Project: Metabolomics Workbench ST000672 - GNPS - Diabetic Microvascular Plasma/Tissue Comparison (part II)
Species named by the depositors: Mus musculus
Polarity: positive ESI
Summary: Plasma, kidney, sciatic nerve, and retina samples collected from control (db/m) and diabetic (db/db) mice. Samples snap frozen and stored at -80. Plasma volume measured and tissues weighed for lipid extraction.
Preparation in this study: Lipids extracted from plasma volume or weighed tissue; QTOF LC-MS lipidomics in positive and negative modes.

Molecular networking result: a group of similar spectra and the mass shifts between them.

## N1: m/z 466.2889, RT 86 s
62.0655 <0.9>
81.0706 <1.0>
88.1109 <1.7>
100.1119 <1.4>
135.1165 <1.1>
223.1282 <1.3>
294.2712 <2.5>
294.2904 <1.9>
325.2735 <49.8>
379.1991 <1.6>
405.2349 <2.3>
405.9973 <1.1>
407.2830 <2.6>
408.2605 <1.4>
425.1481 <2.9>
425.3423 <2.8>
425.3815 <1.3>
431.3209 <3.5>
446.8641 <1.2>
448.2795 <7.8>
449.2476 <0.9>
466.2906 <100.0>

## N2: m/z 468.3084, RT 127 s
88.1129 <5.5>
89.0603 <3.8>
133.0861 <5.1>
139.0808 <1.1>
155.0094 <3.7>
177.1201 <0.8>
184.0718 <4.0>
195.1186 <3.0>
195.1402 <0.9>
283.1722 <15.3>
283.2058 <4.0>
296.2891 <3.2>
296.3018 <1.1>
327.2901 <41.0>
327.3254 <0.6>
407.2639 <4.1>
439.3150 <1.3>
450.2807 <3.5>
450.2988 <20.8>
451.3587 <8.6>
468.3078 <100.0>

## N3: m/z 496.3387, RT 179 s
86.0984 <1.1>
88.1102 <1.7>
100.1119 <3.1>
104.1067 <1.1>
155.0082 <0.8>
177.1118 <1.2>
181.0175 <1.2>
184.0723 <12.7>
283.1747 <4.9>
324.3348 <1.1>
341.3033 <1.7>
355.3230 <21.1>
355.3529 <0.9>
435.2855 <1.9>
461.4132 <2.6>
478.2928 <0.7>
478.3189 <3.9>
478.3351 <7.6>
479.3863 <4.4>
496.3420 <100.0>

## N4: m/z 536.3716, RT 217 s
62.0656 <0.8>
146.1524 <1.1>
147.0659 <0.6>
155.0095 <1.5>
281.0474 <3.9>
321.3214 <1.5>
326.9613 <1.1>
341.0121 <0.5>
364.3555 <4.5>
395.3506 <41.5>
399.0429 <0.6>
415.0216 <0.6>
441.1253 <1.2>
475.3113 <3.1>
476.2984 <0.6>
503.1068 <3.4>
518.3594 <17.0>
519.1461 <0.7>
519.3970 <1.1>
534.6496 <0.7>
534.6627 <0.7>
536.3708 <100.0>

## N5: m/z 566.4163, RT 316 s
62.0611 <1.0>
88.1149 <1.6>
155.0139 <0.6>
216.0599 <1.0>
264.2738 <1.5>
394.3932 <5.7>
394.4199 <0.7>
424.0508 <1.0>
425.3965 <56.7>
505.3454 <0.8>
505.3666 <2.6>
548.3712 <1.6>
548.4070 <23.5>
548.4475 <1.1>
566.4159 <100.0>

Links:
N4 to N5: +30.0447, +C2H6
N1 to N5: +100.1274, +C7H16
N2 to N5: +98.1079, +C7H14
N2 to N3: +28.0303, +C2H4

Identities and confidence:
N5: [M+H]+ of LPE 24:0, C29H60NO7P (rule-based lipid annotation). The spectrum gives chain length, not branching or attachment site.
N4: Main product ions: 518.3594 C27H53NO6P+, 395.3506 C25H47O3+, 364.3555 C24H46NO+. lysophosphatidylethanolamine; LPE 22:1; C27H54NO7P; [M+H]+. The chain is known only by its carbons and double bonds.
N1: Main product ions: 448.2795 C22H43NO6P+, 325.2735 C20H37O3+. LPE 17:1, C22H44NO7P, [M+H]+; lysophosphatidylethanolamine by its class-specific fragments.
N2: The ion is C22H47NO7P+. Likely class: Glycerophospholipids.
N3: The ion is C24H51NO7P+. Likely class: Glycerophospholipids.
